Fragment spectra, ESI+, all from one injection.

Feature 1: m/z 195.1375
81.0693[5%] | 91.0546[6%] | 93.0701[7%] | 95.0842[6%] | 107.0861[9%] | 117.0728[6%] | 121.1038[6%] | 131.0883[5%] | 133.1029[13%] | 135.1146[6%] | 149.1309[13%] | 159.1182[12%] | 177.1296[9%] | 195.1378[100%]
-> Fragments: 159.1182 C12H15+, 149.1309 C11H17+, 133.1029 C10H13+. Ion formula C12H19O2+; adduct and structure open. RT = 4.2 min

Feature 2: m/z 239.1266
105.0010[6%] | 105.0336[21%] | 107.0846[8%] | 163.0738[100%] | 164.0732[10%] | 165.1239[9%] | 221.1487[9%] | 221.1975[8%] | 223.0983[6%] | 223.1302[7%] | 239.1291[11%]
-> Fragment formulas: 223.0983 C12H15O4+, 163.0738 C10H11O2+, 107.0846 C8H11+, 105.0336 C7H5O+. Ion C13H19O4+, likely [M+H]+ of C13H18O4; structure open. RT = 4.3 min.
Structure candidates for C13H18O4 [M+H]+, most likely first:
  1-(2-hydroxypropoxy)propan-2-yl benzoate, CC(O)COCC(C)OC(=O)c1ccccc1 0.19
  1-(1-hydroxypropan-2-yloxy)propan-2-yl benzoate, CC(CO)OCC(C)OC(=O)c1ccccc1 0.09
  2-(2-hydroxypropoxy)propyl benzoate, CC(O)COC(C)COC(=O)c1ccccc1 0.08
  3-(3-hydroxypropoxy)propyl benzoate, O=C(OCCCOCCCO)c1ccccc1 0.06
  2-(1-hydroxypropan-2-yloxy)propyl benzoate, CC(CO)OC(C)COC(=O)c1ccccc1 0.04
  none of these 0.54

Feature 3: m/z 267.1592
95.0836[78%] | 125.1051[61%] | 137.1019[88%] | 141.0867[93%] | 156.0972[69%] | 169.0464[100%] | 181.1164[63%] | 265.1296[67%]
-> Unassigned. RT = 5.2 min

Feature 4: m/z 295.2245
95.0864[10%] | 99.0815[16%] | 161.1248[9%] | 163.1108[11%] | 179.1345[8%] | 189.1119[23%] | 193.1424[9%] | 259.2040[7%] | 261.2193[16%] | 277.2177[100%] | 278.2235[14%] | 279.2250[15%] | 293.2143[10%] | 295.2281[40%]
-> Main product ions: 277.2177 C18H29O2+, 99.0815 C6H11O+. Ion formula C18H31O3+; adduct and structure open. RT = 5.3 min

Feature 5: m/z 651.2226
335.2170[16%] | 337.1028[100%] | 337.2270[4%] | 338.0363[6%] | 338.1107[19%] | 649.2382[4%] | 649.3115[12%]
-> Ion formula C36H36NaO10+; adduct and structure open. RT = 5.4 min

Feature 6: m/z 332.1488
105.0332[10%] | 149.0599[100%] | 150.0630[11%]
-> Fragment formulas: 149.0599 C9H9O2+, 105.0332 C7H5O+. Diethylene glycol dibenzoate, O=C(OCCOCCOC(=O)c1ccccc1)c1ccccc1; C18H18O5, [M+NH4]+. No standard was run. Class: Benzene and substituted derivatives. RT = 5.4 min.
Structure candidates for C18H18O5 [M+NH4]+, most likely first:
  Diethylene glycol dibenzoate, O=C(OCCOCCOC(=O)c1ccccc1)c1ccccc1 0.97
  none of these 0.03

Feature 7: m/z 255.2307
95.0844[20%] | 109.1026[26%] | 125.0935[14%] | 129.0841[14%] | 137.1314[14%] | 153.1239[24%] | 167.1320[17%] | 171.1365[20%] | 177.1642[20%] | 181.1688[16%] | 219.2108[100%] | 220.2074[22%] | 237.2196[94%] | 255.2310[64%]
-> Ion formula C16H31O2+; adduct and structure open. RT = 5.7 min.
Structure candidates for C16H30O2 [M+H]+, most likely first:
  5-hexadecanolide, CCCCCCCCCCCC1CCCC(=O)O1 0.09
  5-Dodecyldihydro-2(3H)-furanone, CCCCCCCCCCCCC1CCC(=O)O1 0.03
  none of these 0.88

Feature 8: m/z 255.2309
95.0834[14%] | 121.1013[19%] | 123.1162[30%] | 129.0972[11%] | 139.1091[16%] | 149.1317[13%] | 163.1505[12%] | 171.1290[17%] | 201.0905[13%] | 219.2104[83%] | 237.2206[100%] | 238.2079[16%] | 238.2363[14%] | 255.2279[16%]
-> Main product ions: 237.2206 C16H29O+, 219.2104 C16H27+. Ion formula C16H31O2+; adduct and structure open. RT = 5.8 min.
Structure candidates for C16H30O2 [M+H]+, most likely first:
  16-Hexadecanolide, O=C1CCCCCCCCCCCCCCCO1 0.06
  none of these 0.94

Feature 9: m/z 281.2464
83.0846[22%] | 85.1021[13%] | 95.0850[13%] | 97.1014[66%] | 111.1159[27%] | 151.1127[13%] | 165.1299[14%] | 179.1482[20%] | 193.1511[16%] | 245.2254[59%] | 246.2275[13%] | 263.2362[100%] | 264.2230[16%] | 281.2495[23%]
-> Assigned ions: 263.2362 C18H31O+, 245.2254 C18H29+, 111.1159 C8H15+, 97.1014 C7H13+. Ion formula C18H33O2+; adduct and structure open. Class: Fatty Acyls. RT = 6.2 min

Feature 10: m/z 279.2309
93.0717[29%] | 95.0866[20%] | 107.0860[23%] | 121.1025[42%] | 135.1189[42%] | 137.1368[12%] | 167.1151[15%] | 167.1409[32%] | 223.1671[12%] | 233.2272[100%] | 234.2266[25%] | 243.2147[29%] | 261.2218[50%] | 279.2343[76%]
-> Ion formula C18H31O2+; adduct and structure open. RT = 6.5 min

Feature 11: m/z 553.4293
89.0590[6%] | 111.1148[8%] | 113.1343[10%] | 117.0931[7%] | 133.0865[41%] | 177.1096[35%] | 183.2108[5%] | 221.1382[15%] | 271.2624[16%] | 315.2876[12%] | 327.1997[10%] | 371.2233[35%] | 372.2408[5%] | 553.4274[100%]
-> Assigned ions: 315.2876 C19H39O3+, 271.2624 C17H35O2+, 221.1382 C10H21O5+, 133.0865 C6H13O3+. Ion C29H61O9+, likely [M+H]+ of C29H60O9; structure open. RT = 6.6 min.
Structure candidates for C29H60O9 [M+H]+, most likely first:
  CCCCCCCCCCCCCOCCOCCOCCOCCOCCOCCOCCOCCO 0.36
  CC(C)CCCCCCCCCCOCCOCCOCCOCCOCCOCCOCCOCCO 0.05
  none of these 0.59

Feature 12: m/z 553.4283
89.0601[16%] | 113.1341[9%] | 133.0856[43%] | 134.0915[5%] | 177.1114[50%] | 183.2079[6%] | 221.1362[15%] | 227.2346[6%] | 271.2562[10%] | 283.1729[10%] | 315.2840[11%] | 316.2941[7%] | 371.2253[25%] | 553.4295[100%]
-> Ion C29H61O9+, likely [M+H]+ of C29H60O9; structure open. RT = 6.6 min.
Structure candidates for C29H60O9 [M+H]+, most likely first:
  CCCCCCCCCCCCCOCCOCCOCCOCCOCCOCCOCCOCCO 0.36
  CC(C)CCCCCCCCCCOCCOCCOCCOCCOCCOCCOCCOCCO 0.05
  none of these 0.59

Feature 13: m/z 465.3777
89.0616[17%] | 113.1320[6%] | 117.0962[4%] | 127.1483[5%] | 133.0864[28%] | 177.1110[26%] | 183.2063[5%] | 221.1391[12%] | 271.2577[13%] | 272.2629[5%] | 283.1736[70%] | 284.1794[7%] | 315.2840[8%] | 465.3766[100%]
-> Ion C25H53O7+, likely [M+H]+ of C25H52O7; structure open. RT = 6.6 min.
Structure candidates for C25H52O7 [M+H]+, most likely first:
  CCCCCCCCCCCCCOCCOCCOCCOCCOCCOCCO 0.34
  CC(C)CCCCCCCCCCOCCOCCOCCOCCOCCOCCO 0.13
  none of these 0.53

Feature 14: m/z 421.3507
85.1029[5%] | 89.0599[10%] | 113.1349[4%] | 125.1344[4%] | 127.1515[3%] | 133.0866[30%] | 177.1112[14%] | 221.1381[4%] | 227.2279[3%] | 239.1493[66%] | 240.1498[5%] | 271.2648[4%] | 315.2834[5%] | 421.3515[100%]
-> Peaks explained: 271.2648 C17H35O2+, 239.1493 C10H23O6+, 85.1029 C6H13+. Ion formula C23H49O6+; adduct and structure open. May be an in-source fragment. RT = 6.7 min

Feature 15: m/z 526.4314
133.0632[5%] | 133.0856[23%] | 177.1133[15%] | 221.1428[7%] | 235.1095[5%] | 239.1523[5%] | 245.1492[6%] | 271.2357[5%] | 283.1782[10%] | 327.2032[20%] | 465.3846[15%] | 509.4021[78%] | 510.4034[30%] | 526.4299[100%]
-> Peaks explained: 509.4021 C27H57O8+, 327.2032 C14H31O8+. Ion formula C27H60NO8+; adduct and structure open. RT = 6.7 min

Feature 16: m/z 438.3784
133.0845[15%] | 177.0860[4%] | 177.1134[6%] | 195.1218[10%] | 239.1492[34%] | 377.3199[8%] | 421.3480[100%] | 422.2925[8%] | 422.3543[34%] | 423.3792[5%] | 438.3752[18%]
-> Fragment formulas: 421.3480 C23H49O6+, 239.1492 C10H23O6+. Ion C23H52NO6+, likely [M+NH4]+ of C23H48O6; structure open. Class: Organooxygen compounds. RT = 6.8 min.
Structure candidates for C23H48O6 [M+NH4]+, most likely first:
  2-[2-[2-[2-(2-tridecoxyethoxy)ethoxy]ethoxy]ethoxy]ethanol, CCCCCCCCCCCCCOCCOCCOCCOCCOCCO 0.37
  CCCCCCCCCCC(C)COCCOCCOCCOCCOCCO (in silico) 0.03
  none of these 0.60

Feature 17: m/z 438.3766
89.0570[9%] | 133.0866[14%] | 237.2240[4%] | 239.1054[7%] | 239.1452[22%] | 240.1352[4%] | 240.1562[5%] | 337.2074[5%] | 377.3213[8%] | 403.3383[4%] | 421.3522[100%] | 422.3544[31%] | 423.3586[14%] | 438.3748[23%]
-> Assigned ions: 421.3522 C23H49O6+, 403.3383 C23H47O5+, 237.2240 C16H29O+. Ion C23H52NO6+, likely [M+NH4]+ of C23H48O6; structure open. RT = 6.9 min.
Structure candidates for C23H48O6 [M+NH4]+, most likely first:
  2-[2-[2-[2-(2-tridecoxyethoxy)ethoxy]ethoxy]ethoxy]ethanol, CCCCCCCCCCCCCOCCOCCOCCOCCOCCO 0.37
  CCCCCCCCCCC(C)COCCOCCOCCOCCOCCO (in silico) 0.03
  none of these 0.60

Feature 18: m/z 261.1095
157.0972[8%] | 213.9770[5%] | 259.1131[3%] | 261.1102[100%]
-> Ion C13H18NaO4+, likely [M+Na]+ of C13H18O4; structure open. Another ion of the same compound would help confirm this. RT = 7.2 min

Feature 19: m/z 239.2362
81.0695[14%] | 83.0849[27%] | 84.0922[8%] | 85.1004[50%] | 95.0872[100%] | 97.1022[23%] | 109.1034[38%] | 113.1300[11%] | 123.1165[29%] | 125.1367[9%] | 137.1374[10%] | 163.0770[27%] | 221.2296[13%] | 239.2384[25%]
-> Fragments: 95.0872 C7H11+, 85.1004 C6H13+. Ion formula C16H31O+; adduct and structure open. RT = 7.6 min

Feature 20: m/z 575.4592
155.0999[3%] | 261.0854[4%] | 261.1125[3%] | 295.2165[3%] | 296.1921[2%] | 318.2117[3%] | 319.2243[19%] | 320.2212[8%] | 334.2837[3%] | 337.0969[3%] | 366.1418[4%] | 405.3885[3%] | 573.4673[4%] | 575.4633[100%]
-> Fragment formulas: 320.2212 C17H29F3NO+, 319.2243 C18H30F3O+. C30H58F3N6O+ fits the precursor and fragments; [M+H]+ of C30H57F3N6O. Structure not assigned. RT = 9.5 min

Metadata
Organism: Homo sapiens
Instrument: maXis
Material: skin swab
Clinical group: deceased
Treatment: decomposition of donor body outdoors
Method: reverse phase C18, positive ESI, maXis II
Extract: 80% methanol
Data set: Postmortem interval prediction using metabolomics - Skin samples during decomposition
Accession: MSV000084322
